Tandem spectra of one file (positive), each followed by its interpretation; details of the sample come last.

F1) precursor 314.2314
(85.028 m/z, 999) <C4H5O2+>
(314.232 m/z, 528) <precursor>
(153.127 m/z, 155) <C10H17O+>
(149.060 m/z, 154) <C9H9O2+>
(60.081 m/z, 132) <C3H10N+>
(255.159 m/z, 115) <C14H23O4+ (loss of C3H9N)>
(223.117 m/z, 79)
(69.070 m/z, 71) <C5H9+>
(109.101 m/z, 67) <C8H13+>
(81.070 m/z, 65) <C6H9+>
What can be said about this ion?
CAR 10:1, C17H31NO4, [M+H]+; acylcarnitine by its class-specific fragments. Retention time: 3.5 min.

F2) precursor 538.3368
(148.060 m/z, 999) <C5H10NO4+>
(130.050 m/z, 451) <C5H8NO3+>
(102.055 m/z, 245) <C4H8NO2+>
(84.044 m/z, 167) <C4H6NO+>
(337.253 m/z, 119)
(502.313 m/z, 112)
(128.071 m/z, 100) <C6H10NO2+>
(84.081 m/z, 70) <C5H10N+>
(355.262 m/z, 69) <C24H35O2+>
(484.306 m/z, 63) <C29H42NO5+ (loss of 3 H2O)>
Which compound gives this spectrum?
Likely formula C29H47NO8 ([M+H]+, ion C29H48NO8+). Likely class: Steroids and steroid derivatives. Retention time: 3.5 min.

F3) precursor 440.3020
(369.242 m/z, 999) <C24H33O3+ (loss of H9NO3)>
(387.253 m/z, 692) <C24H35O4+ (loss of 2 H2O + NH3)>
(351.232 m/z, 539) <C24H31O2+ (loss of H11NO4)>
(405.263 m/z, 241) <C24H37O5+ (loss of H2O + NH3)>
(333.222 m/z, 226)
(95.085 m/z, 225) <C7H11+>
(370.248 m/z, 174)
(107.086 m/z, 173) <C8H11+>
(119.085 m/z, 162) <C9H11+>
(159.117 m/z, 162) <C12H15+>
Which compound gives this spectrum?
Likely formula C24H38O6 ([M+NH4]+, ion C24H42NO6+). Likely class: Steroids and steroid derivatives. Retention time: 3.5 min.
Structure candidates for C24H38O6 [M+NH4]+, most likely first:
- CC(CCC(=O)O)C1CCC2C3C(=O)C(O)C4CC(O)CCC4(C)C3CC(O)C12C 7%
- CC(CCC(=O)O)C1CCC2C3C(O)CC4CC(O)CCC4(C)C3C(=O)C(O)C12C 6%
- not listed 87%

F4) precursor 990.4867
(371.258 m/z, 999) <C24H35O3+>
(424.305 m/z, 609)
(353.248 m/z, 437) <C24H33O2+>
(372.260 m/z, 214)
(335.236 m/z, 124) <C24H31O+>
(389.272 m/z, 106) <C21H41O4S+>
(425.309 m/z, 98)
(354.251 m/z, 87)
(406.294 m/z, 83) <C24H40NO4+>
(70.065 m/z, 31)
What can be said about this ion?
Composition C48H80NO16S2+; not identified further. Likely class: Steroids and steroid derivatives. This ion alone may not settle the call. Retention time: 3.6 min.

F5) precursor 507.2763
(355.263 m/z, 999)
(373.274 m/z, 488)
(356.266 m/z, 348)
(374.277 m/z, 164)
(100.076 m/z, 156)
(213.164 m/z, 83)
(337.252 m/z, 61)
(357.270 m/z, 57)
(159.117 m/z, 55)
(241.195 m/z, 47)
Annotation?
Unassigned. Retention time: 3.7 min.

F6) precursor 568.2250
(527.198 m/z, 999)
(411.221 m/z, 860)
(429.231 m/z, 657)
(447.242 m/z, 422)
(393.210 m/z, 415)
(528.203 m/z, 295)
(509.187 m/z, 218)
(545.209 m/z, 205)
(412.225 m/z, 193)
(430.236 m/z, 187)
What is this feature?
Unknown. Retention time: 3.8 min.

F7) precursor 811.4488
(141.018 m/z, 999) <C6H5O4+>
(437.342 m/z, 723) <C30H45O2+>
(95.086 m/z, 396) <C7H11+>
(455.352 m/z, 355) <C30H47O3+>
(261.185 m/z, 315) <C17H25O2+>
(85.029 m/z, 299) <C4H5O2+>
(419.331 m/z, 249) <C30H43O+>
(135.117 m/z, 238) <C10H15+>
(109.101 m/z, 222) <C8H13+>
(189.164 m/z, 209) <C14H21+>
Best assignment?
[M+H]+ of C42H66O15: Spinasaponin B, CC1(C)CCC2(C(=O)O)CCC3(C)C(=CCC4C5(C)CCC(OC6OC(C(=O)O)C(O)C(OC7OC(CO)C(O)C(O)C7O)C6O)C(C)(CO)C5CCC43C)C2C1, or an isomer much like it. Likely class: Prenol lipids. Retention time: 3.8 min.

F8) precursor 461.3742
(461.374 m/z, 999) <precursor>
(443.363 m/z, 345) <C28H47N2O2+ (loss of H2O)>
(72.081 m/z, 265) <C4H10N+>
(426.338 m/z, 132) <C28H44NO2+ (loss of H2O + NH3)>
(444.366 m/z, 110)
(427.339 m/z, 46)
(337.253 m/z, 35)
(81.070 m/z, 30) <C6H9+>
(109.101 m/z, 29) <C8H13+>
(89.107 m/z, 26) <C4H13N2+>
What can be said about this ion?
Likely formula C28H48N2O3 ([M+H]+, ion C28H49N2O3+). Likely class: Steroids and steroid derivatives. Retention time: 3.8 min.
Structure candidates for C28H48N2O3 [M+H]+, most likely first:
- CC(=CCC(=O)NCCCCN)C1CCC2C3C(O)CC4CC(O)CCC4(C)C3CCC12C (in silico) 8%
- CC(CCC(=O)NCCCCN)C1CCC2C3CCC4CC(=O)CCC4(C)C3CC(O)C12C (in silico) 3%
- not listed 89%

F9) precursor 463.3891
(463.389 m/z, 999) <precursor>
(445.379 m/z, 473) <C28H49N2O2+ (loss of H2O)>
(72.081 m/z, 438) <C4H10N+>
(427.368 m/z, 426) <C28H47N2O+ (loss of 2 H2O)>
(410.342 m/z, 228) <C28H44NO+ (loss of 2 H2O + NH3)>
(446.382 m/z, 161)
(428.370 m/z, 159)
(411.345 m/z, 72)
(89.107 m/z, 66) <C4H13N2+>
(128.107 m/z, 48) <C7H14NO+>
Identity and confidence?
Likely formula C28H50N2O3 ([M+H]+, ion C28H51N2O3+). Likely class: Steroids and steroid derivatives. Retention time: 3.9 min.

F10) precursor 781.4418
(141.018 m/z, 999) <C6H5O4+>
(437.341 m/z, 932) <C30H45O2+>
(95.085 m/z, 710) <C7H11+>
(261.184 m/z, 557) <C17H25O2+>
(455.352 m/z, 527) <C30H47O3+>
(419.330 m/z, 371) <C30H43O+>
(438.346 m/z, 362)
(109.101 m/z, 356) <C8H13+>
(135.117 m/z, 350) <C10H15+>
(189.164 m/z, 301) <C14H21+>
Best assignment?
Likely formula C41H64O14 ([M+H]+, ion C41H65O14+). Retention time: 3.9 min.

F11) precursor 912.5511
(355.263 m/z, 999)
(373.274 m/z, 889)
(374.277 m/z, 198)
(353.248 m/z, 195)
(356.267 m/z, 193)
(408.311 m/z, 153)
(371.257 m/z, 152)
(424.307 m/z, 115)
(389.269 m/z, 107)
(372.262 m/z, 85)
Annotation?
Not annotated. Retention time: 4.0 min.

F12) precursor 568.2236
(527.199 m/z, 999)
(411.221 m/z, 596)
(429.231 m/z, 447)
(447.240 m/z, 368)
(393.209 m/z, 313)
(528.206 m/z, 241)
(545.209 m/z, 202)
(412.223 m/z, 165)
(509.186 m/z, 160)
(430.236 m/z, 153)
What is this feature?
No annotation. Retention time: 4.0 min.

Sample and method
Sample origin: Mus musculus
Instrument: Q Exactive
Strain: C57BL/6N
Material: feces
Method: C18 UHPLC, Q Exactive, positive mode
Study: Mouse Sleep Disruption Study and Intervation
